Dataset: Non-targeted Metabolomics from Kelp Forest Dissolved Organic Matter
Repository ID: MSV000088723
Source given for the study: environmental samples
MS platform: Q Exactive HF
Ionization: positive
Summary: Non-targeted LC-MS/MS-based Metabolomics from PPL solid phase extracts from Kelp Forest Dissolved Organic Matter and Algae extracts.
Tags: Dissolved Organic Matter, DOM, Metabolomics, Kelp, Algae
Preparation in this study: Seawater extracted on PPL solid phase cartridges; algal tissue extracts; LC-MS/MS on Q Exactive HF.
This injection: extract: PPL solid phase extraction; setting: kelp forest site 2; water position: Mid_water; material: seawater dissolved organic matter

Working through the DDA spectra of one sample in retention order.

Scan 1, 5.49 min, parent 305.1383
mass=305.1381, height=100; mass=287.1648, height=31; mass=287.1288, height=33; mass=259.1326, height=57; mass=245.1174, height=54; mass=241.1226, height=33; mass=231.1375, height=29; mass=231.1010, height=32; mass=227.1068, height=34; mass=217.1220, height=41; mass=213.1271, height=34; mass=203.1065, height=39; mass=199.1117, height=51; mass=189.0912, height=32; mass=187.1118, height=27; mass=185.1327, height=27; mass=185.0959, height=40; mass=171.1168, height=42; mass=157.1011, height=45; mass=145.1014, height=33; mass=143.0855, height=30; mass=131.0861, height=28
Composition C17H21O5+; not identified further. Confidence 1.00.

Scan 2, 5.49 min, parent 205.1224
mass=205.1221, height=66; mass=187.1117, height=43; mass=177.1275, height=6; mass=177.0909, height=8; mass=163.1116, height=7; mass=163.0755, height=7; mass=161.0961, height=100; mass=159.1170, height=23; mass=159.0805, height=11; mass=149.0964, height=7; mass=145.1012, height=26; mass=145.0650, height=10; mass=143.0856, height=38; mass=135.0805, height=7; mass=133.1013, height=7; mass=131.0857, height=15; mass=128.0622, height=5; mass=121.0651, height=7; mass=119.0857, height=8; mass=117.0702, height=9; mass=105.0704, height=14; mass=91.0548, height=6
Composition C13H17O2+; not identified further. Confidence 1.00.

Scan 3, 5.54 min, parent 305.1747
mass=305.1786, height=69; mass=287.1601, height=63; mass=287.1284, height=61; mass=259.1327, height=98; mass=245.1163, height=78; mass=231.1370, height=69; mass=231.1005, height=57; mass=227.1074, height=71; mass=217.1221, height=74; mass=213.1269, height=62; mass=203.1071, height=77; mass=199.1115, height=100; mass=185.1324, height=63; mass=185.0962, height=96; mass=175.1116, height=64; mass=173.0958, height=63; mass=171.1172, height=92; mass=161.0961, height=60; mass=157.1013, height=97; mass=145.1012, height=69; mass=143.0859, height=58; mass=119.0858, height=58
Composition C18H25O4+; not identified further. Confidence 1.00.

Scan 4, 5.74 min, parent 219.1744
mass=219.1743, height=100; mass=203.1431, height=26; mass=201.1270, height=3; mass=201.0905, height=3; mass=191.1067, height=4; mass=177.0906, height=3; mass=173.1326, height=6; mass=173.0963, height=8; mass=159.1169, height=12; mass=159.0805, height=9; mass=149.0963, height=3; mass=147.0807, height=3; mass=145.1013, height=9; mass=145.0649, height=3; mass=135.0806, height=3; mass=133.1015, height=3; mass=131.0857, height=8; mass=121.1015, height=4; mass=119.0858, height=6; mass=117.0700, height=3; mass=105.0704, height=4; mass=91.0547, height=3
Composition C15H23O+; not identified further. Confidence 1.00.

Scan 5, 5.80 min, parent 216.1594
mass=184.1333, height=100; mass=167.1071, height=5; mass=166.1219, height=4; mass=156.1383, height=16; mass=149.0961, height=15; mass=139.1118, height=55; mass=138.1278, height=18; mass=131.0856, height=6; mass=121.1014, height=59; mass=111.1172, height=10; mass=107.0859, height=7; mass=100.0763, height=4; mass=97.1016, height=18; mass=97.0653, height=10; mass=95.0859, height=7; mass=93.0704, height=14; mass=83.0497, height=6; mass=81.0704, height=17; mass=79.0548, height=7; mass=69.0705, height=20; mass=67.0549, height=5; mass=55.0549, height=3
Ion C11H22NO3+, likely [M+H]+ of C11H21NO3; structure open. Confidence 1.00.

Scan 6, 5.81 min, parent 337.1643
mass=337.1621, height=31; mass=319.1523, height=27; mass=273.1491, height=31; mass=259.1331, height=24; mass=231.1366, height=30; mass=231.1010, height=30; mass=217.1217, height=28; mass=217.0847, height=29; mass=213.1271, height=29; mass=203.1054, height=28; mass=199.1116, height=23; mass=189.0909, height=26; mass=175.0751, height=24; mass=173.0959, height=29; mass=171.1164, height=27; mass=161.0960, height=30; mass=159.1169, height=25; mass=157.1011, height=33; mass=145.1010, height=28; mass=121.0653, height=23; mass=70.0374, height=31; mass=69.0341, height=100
Ion C18H25O6+, likely [M+H]+ of C18H24O6; structure open. Confidence 0.92.
Chance of each structure for C18H24O6 [M+H]+: 4% C=C(C)C(=O)C1(O)CC(O)(C(=O)C(=C)C)CC(O)(C(=O)C(=C)C)C1; 4% CCCC1C2=C(CCC3=C(CC1CC)C(=O)OC3O)C(O)OC2=O; 3% COC1OC(=O)C=C2C3(C)CCCC(C)(C(C)=O)C3C(O)C3OC213; 89% none of these

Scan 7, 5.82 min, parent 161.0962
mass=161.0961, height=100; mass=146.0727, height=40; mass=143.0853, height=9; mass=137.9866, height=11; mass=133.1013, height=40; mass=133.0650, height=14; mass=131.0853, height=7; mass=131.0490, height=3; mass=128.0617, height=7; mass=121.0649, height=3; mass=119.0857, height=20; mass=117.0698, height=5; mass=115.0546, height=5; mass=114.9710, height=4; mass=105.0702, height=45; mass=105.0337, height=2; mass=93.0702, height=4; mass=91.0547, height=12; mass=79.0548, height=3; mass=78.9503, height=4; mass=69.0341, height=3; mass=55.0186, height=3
Composition C11H13O+; not identified further. Confidence 1.00.
Chance of each structure: 4% 2,8-dimethyl-3,4-dihydro-2H-chromen-4-ol, Cc1cccc2c1OC(C)CC2O as [M+H-H2O]+; 3% 2,6-dimethyl-2H-chromene, Cc1ccc2c(c1)C=CC(C)O2 as [M+H]+; 3% 2,7-dimethyl-2H-chromene, Cc1ccc2c(c1)OC(C)C=C2 as [M+H]+; 3% Cc1ccc2c(c1)C(O)C(C)CO2 as [M+H-H2O]+ (in silico); 87% none of these

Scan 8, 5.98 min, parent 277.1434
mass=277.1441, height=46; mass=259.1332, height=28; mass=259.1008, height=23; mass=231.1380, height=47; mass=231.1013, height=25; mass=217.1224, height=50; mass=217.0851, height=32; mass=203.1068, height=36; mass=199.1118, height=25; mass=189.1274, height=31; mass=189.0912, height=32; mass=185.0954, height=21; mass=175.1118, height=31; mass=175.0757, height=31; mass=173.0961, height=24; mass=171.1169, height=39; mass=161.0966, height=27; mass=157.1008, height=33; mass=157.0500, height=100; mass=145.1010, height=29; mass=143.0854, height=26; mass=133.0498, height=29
Composition C16H21O4+; not identified further. Confidence 1.00.

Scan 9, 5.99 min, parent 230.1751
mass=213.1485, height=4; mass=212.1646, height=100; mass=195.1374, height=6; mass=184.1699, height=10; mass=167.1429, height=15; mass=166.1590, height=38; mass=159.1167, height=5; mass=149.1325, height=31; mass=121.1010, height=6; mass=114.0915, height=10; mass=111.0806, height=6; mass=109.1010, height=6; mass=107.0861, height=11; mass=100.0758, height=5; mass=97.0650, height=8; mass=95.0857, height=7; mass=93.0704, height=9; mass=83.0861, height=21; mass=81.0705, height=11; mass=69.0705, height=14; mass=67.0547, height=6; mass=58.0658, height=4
Level 3: related to the [M+H]+ ion of Dodecanedioic acid, O=C(O)CCCCCCCCCCC(=O)O, with +HN -O (-0.9840 Da). Likely C12H23NO3, observed as [M+H]+. The link is tentative.

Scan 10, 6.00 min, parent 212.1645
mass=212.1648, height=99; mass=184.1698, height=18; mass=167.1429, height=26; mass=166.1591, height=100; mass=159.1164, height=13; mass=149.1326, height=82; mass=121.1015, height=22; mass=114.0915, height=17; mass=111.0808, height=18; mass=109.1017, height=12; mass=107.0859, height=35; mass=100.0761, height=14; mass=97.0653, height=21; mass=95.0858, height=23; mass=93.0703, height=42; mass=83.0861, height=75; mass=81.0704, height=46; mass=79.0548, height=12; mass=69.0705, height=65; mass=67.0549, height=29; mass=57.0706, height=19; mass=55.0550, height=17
Level 3: related to the [M+H-H2O]+ ion of Dodecanedioic acid, O=C(O)CCCCCCCCCCC(=O)O, with +HN -O (-0.9840 Da). Ion formula C12H22NO2+. Probably O replaced by NH (such as acid to amide); the site is not known. The link is tentative. Co-elutes with 9, which gives this ion as a fragment: possibly formed in the source.

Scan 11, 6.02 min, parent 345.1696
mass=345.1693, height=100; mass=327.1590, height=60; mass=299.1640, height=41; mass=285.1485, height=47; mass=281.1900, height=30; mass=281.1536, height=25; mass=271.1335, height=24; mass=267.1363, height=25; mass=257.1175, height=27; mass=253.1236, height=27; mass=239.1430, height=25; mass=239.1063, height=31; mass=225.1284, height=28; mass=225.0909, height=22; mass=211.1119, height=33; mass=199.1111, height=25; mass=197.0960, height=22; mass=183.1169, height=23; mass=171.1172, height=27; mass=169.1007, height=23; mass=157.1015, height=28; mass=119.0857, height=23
Composition C20H25O5+; not identified further. Confidence 0.99.

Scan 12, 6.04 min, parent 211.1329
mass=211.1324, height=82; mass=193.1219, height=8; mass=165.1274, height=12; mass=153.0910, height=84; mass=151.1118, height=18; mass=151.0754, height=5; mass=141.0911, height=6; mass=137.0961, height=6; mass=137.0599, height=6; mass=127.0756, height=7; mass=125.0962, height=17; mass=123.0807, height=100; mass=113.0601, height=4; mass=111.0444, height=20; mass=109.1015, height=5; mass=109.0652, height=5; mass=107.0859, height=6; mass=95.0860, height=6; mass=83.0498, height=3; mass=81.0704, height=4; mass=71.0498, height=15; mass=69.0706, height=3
Composition C12H19O3+; not identified further. Confidence 1.00.

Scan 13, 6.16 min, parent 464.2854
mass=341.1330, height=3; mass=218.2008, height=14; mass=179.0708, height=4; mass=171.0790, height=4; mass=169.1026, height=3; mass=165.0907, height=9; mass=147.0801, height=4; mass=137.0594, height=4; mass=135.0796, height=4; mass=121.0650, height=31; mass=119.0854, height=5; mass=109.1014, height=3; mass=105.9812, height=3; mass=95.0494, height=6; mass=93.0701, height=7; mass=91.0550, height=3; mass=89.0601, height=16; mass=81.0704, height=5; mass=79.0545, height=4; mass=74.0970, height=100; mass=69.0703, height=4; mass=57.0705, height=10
Composition C22H42NO9+; not identified further. Likely class: Phenol ethers. Confidence 0.92.

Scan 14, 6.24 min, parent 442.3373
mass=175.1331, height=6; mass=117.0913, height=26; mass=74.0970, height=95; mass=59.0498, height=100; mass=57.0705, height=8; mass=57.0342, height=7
Composition C21H48NO8+; not identified further. Confidence 0.93.

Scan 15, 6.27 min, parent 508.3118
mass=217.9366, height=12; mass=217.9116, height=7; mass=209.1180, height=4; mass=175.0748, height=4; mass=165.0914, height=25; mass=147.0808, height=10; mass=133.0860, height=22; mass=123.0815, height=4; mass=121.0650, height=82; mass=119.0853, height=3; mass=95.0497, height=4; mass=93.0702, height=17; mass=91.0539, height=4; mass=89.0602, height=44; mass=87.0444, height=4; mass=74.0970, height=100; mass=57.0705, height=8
Composition C24H46NO10+; not identified further. Confidence 0.94.

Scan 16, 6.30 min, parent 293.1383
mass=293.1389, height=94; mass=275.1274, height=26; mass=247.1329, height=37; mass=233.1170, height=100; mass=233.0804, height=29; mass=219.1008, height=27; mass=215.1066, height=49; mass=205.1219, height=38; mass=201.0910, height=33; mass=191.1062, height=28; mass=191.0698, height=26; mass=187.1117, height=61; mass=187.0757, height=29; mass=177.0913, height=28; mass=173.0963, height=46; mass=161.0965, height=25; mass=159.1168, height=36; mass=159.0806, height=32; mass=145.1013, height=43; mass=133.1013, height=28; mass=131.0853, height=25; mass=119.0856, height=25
Composition C16H21O5+; not identified further. Confidence 1.00.

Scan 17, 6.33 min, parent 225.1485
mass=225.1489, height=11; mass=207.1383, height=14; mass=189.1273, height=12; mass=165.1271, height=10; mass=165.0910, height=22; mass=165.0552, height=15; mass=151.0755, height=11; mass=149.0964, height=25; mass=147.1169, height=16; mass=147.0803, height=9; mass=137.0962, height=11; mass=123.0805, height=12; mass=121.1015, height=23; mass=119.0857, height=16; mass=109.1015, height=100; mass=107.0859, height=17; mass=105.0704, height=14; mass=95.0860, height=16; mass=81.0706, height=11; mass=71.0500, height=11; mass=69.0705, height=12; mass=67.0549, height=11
Composition C13H21O3+; not identified further. Confidence 1.00.

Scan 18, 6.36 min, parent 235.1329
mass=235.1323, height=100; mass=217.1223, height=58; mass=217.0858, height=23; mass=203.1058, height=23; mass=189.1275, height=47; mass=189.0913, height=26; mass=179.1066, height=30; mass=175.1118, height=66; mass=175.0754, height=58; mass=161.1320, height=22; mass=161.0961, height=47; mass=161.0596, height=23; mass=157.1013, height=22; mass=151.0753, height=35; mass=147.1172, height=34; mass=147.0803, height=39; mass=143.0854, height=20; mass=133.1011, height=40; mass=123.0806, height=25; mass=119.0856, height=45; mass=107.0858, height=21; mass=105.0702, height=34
Composition C14H19O3+; not identified further. Confidence 1.00.

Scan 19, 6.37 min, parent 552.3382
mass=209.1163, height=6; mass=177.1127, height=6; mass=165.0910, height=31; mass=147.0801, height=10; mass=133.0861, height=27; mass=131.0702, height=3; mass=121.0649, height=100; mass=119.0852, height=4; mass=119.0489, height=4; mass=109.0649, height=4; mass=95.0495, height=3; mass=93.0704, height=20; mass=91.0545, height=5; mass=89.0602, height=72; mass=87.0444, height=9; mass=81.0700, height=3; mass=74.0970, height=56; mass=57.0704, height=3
Composition C26H50NO11+; not identified further. Likely class: Phenol ethers. Confidence 0.96.

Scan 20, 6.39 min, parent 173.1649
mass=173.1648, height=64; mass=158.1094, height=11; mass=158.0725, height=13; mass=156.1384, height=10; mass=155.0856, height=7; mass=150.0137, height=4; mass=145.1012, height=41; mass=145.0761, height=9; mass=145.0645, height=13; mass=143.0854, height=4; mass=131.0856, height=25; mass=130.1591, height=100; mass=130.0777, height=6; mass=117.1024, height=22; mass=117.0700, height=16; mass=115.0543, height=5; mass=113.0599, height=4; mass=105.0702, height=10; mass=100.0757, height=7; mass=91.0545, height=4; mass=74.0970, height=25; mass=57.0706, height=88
Ion C9H21N2O+, likely [M+H]+ of C9H20N2O; structure open. Likely class: Organic carbonic acids and derivatives. Confidence 0.97.
Chance of each structure for C9H20N2O [M+H]+: 20% 1,1-dibutylurea, CCCCN(CCCC)C(N)=O; 80% none of these
